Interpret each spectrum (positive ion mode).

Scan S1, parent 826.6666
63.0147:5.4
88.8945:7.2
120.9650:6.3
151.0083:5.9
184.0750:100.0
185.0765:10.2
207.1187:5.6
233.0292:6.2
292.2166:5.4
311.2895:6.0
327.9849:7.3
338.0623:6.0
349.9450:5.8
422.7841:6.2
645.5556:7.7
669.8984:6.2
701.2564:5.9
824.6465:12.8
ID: ether phosphatidylcholine; PC O-40:3; C48H92NO7P; [M+H]+. Eluted at 9.8 min.
Fragment ions: m/z 184.0750 C12H10NO+; m/z 645.5556 C38H78O5P+

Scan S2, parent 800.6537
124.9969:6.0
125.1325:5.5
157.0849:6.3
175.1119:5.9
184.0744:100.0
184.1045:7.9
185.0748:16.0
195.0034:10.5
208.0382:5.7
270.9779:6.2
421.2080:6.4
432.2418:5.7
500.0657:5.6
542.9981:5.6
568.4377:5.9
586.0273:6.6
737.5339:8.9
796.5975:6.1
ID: Lipid: PC O-38:2 (C46H90NO7P, [M+H]+). Sum composition; the individual chains are not resolved. Eluted at 9.9 min.
Fragment ions: m/z 125.1325 C9H17+; m/z 157.0849 C8H13O3+; m/z 175.1119 C12H15O+

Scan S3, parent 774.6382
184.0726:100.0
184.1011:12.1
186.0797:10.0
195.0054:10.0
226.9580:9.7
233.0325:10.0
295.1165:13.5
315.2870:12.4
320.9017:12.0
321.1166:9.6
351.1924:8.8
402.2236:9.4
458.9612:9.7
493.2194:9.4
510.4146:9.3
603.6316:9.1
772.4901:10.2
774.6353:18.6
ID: ether phosphatidylcholine; PC O-36:1; C44H88NO7P; [M+H]+. Sum composition; the individual chains are not resolved. Eluted at 10.1 min.
Fragment ions: m/z 184.0726 C5H15NO4P+; m/z 195.0054 C5H8O6P+; m/z 351.1924 C16H32O6P+; m/z 774.6353 precursor

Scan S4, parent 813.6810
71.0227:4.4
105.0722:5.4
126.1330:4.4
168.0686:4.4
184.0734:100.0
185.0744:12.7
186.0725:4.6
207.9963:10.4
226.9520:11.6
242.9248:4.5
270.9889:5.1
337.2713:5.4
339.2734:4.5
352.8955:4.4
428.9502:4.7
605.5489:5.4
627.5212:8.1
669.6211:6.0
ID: Fragments are those of a sphingomyelin. Mass fits SM 42:2;O2, C47H93N2O6P, as [M+H]+. Eluted at 13.3 min.
Fragment ions: m/z 184.0734 C5H15NO4P+; m/z 627.5212 C36H72N2O4P+

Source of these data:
Organism or sample type: Homo sapiens
Mass spectrometer: maXis
Run details: material: mouth rinse; method: C18 reversed-phase, positive ESI, maXis qTOF
Dataset: Cross Sectional CF Sputum Samples
Accession: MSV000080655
